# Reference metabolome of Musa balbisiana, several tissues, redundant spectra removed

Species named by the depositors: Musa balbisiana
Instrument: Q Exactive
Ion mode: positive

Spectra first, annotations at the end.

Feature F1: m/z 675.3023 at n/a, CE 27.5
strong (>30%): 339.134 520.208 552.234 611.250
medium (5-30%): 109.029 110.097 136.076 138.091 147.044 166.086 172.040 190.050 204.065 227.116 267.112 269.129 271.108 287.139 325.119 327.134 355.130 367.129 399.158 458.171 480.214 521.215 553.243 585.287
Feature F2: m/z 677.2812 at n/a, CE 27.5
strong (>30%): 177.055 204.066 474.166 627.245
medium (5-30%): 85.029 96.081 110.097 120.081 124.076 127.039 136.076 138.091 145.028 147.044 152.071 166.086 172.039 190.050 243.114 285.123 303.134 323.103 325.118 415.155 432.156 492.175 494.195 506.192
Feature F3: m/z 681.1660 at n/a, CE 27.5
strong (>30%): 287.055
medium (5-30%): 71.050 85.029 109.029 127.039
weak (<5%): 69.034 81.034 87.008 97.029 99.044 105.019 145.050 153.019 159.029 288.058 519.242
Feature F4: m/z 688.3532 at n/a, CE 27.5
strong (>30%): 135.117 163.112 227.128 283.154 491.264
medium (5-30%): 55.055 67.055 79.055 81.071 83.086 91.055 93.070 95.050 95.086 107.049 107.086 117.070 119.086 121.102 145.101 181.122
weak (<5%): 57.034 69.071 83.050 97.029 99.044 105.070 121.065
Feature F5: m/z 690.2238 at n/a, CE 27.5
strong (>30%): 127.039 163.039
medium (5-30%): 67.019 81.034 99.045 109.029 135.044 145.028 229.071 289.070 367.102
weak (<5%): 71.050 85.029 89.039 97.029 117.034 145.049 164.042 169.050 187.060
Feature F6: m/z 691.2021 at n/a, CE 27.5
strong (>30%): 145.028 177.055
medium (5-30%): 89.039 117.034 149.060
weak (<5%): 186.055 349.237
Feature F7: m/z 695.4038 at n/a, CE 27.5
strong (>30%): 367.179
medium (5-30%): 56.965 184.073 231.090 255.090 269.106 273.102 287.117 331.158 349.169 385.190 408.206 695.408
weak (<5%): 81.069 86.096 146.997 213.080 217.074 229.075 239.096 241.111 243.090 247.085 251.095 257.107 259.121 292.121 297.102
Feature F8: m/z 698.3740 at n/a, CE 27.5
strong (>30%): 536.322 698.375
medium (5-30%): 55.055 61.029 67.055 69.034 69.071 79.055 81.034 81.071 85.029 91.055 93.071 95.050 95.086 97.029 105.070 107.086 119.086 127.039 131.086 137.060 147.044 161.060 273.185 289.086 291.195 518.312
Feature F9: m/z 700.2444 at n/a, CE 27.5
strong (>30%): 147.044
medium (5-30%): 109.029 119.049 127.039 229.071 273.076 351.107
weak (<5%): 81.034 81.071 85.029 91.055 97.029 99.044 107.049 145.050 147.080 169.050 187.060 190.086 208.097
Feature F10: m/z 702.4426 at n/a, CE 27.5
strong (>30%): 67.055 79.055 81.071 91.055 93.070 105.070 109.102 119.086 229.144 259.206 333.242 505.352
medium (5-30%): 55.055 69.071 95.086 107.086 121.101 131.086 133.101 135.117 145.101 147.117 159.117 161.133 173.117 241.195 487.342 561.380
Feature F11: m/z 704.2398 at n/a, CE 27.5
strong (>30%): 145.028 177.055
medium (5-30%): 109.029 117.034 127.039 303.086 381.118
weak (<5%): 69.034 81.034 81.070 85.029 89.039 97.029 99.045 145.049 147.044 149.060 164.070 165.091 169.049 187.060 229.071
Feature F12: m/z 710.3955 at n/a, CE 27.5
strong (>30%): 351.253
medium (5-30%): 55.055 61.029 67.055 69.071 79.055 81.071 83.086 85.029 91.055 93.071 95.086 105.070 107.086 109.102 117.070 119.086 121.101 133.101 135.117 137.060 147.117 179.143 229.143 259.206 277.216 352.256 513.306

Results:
F1 (675.3023): Likely formula C36H42N4O9 ([M+H]+, ion C36H43N4O9+). Class: Tetrapyrroles and derivatives.
Peaks: 109.029 = C6H5O2+; 110.097 = C7H12N+; 136.076 = C8H10NO+; 138.091 = C8H12NO+; 147.044 = C9H7O2+; 166.086 = C9H12NO2+; 172.040 = C10H6NO2+; 190.050 = C10H8NO3+; 204.065 = C11H10NO3+; 227.116 = C11H17NO4+•; 269.129 = C16H17N2O2+; 271.108 = C15H15N2O3+; 287.139 = C16H19N2O3+; 325.119 = C18H17N2O4+; 327.134 = C18H19N2O4+; 339.134 = C19H19N2O4+; 355.130 = C19H19N2O5+; 367.129 = C20H19N2O5+; 399.158 = C24H21N3O3+•; 458.171 = C26H24N3O5+; 480.214 = C26H30N3O6+ (C10H13NO3 lost); 520.208 = C28H30N3O7+ (C8H13NO2 lost); 552.234 = C29H34N3O8+ (C7H9NO lost); 611.250 = C34H35N4O7+ (C2H8O2 lost)
F2 (677.2812): Likely formula C35H40N4O10 ([M+H]+, ion C35H41N4O10+).
Peaks: 85.029 = C4H5O2+; 96.081 = C6H10N+; 110.097 = C7H12N+; 120.081 = C8H10N+; 124.076 = C7H10NO+; 127.039 = C6H7O3+; 136.076 = C8H10NO+; 138.091 = C8H12NO+; 145.028 = C9H5O2+; 147.044 = C9H7O2+; 152.071 = C8H10NO2+; 166.086 = C9H12NO2+; 172.039 = C10H6NO2+; 177.055 = C10H9O3+; 190.050 = C10H8NO3+; 204.066 = C11H10NO3+; 243.114 = C14H15N2O2+; 303.134 = C16H19N2O4+; 323.103 = C18H15N2O4+; 415.155 = C26H23O5+; 432.156 = C24H22N3O5+; 474.166 = C26H24N3O6+; 492.175 = C23H28N2O10+•; 506.192 = C27H28N3O7+ (C8H13NO3 lost); 627.245 = C34H35N4O8+ (CH6O2 lost)
F3 (681.1660): The ion is C30H33O18+. Class: Flavonoids.
Peaks: 69.034 = C4H5O+; 71.050 = C4H7O+; 81.034 = C5H5O+; 85.029 = C4H5O2+; 109.029 = C6H5O2+; 127.039 = C6H7O3+; 287.055 = C15H11O6+
F4 (688.3532): Likely formula C33H50O14 ([M+NH4]+, ion C33H54NO14+).
Peaks: 55.055 = C4H7+; 67.055 = C5H7+; 69.071 = C5H9+; 79.055 = C6H7+; 81.071 = C6H9+; 83.086 = C6H11+; 91.055 = C7H7+; 93.070 = C7H9+; 95.050 = C6H7O+; 95.086 = C7H11+; 99.044 = C5H7O2+; 105.070 = C8H9+; 107.049 = C7H7O+; 107.086 = C8H11+; 117.070 = C9H9+; 119.086 = C9H11+; 121.065 = C8H9O+; 121.102 = C9H13+; 135.117 = C10H15+; 145.101 = C11H13+; 163.112 = C11H15O+; 181.122 = C11H17O2+; 227.128 = C12H19O4+; 283.154 = C15H23O5+; 491.264 = C27H39O8+ (C6H15NO6 lost)
F5 (690.2238): Likely formula C29H36O18 ([M+NH4]+, ion C29H40NO18+). Confidence 0.99.
Peaks: 67.019 = C4H3O+; 81.034 = C5H5O+; 99.045 = C5H7O2+; 109.029 = C6H5O2+; 127.039 = C6H7O3+; 135.044 = C8H7O2+; 145.028 = C9H5O2+; 163.039 = C9H7O3+; 169.050 = C8H9O4+; 229.071 = C10H13O6+; 367.102 = C17H19O9+
F6 (691.2021): The ion is C36H35O14+.
Peaks: 89.039 = C7H5+; 117.034 = C8H5O+; 145.028 = C9H5O2+; 149.060 = C9H9O2+; 177.055 = C10H9O3+
F7 (695.4038): No confident match or formula.
F8 (698.3740): The ion is C35H56NO13+.
Peaks: 55.055 = C4H7+; 61.029 = C2H5O2+; 67.055 = C5H7+; 69.034 = C4H5O+; 69.071 = C5H9+; 79.055 = C6H7+; 81.034 = C5H5O+; 81.071 = C6H9+; 85.029 = C4H5O2+; 91.055 = C7H7+; 93.071 = C7H9+; 95.050 = C6H7O+; 95.086 = C7H11+; 97.029 = C5H5O2+; 105.070 = C8H9+; 107.086 = C8H11+; 119.086 = C9H11+; 127.039 = C6H7O3+; 131.086 = C10H11+; 137.060 = C8H9O2+; 147.044 = C9H7O2+; 161.060 = C10H9O2+; 273.185 = C18H25O2+; 289.086 = C19H13O3+; 518.312 = C29H44NO7+ (C6H12O6 lost); 536.322 = C29H46NO8+ (C6H10O5 lost); 698.375 = precursor
F9 (700.2444): Likely formula C31H38O17 ([M+NH4]+, ion C31H42NO17+).
Peaks: 81.034 = C5H5O+; 91.055 = C7H7+; 99.044 = C5H7O2+; 109.029 = C6H5O2+; 119.049 = C8H7O+; 127.039 = C6H7O3+; 147.044 = C9H7O2+; 187.060 = C8H11O5+; 190.086 = C11H12NO2+; 229.071 = C10H13O6+; 273.076 = C15H13O5+; 351.107 = C17H19O8+
F10 (702.4426): Likely formula C36H60O12 ([M+NH4]+, ion C36H64NO12+). Confidence 0.94.
Peaks: 55.055 = C4H7+; 67.055 = C5H7+; 69.071 = C5H9+; 79.055 = C6H7+; 81.071 = C6H9+; 91.055 = C7H7+; 93.070 = C7H9+; 95.086 = C7H11+; 105.070 = C8H9+; 107.086 = C8H11+; 109.102 = C8H13+; 119.086 = C9H11+; 121.101 = C9H13+; 131.086 = C10H11+; 133.101 = C10H13+; 135.117 = C10H15+; 145.101 = C11H13+; 147.117 = C11H15+; 159.117 = C12H15+; 161.133 = C12H17+; 173.117 = C9H17O3+; 229.144 = C12H21O4+; 241.195 = C18H25+; 259.206 = C18H27O+; 333.242 = C21H33O3+; 505.352 = C30H49O6+ (C6H15NO6 lost); 561.380 = C33H53O7+ (C3H11NO5 lost)
F11 (704.2398): Likely formula C30H38O18 ([M+NH4]+, ion C30H42NO18+). Class: Carboxylic acids and derivatives. Confidence 0.95.
Peaks: 81.034 = C5H5O+; 85.029 = C4H5O2+; 109.029 = C6H5O2+; 117.034 = C8H5O+; 127.039 = C6H7O3+; 145.028 = C9H5O2+; 147.044 = C9H7O2+; 177.055 = C10H9O3+; 303.086 = C16H15O6+; 381.118 = C18H21O9+
Ranked candidates for C30H38O18 [M+NH4]+: COc1cc(C=CC(=O)OCC2OC(COC(C)=O)(OC3OC(COC(C)=O)C(OC(C)=O)C(O)C3OC(C)=O)C(O)C2O)ccc1O 8%; COc1cc(C=CC(=O)OC2C(O)C(CO)OC2(COC(C)=O)OC2OC(COC(C)=O)C(O)C(OC(C)=O)C2OC(C)=O)ccc1O 6%; COc1cc(C=CC(=O)OC2C(O)C(CO)OC2(COC(C)=O)OC2OC(COC(C)=O)C(OC(C)=O)C(OC(C)=O)C2O)ccc1O (in silico) 4%; none of these 82%
F12 (710.3955): Likely formula C33H56O15 ([M+NH4]+, ion C33H60NO15+).
Peaks: 55.055 = C4H7+; 61.029 = C2H5O2+; 67.055 = C5H7+; 69.071 = C5H9+; 79.055 = C6H7+; 81.071 = C6H9+; 83.086 = C6H11+; 85.029 = C4H5O2+; 91.055 = C7H7+; 93.071 = C7H9+; 95.086 = C7H11+; 105.070 = C8H9+; 107.086 = C8H11+; 109.102 = C8H13+; 117.070 = C9H9+; 119.086 = C9H11+; 121.101 = C9H13+; 133.101 = C10H13+; 135.117 = C10H15+; 137.060 = C8H9O2+; 147.117 = C11H15+; 179.143 = C12H19O+; 229.143 = C12H21O4+; 259.206 = C18H27O+; 277.216 = C18H29O2+; 351.253 = C21H35O4+; 513.306 = C27H45O9+ (C6H15NO6 lost)
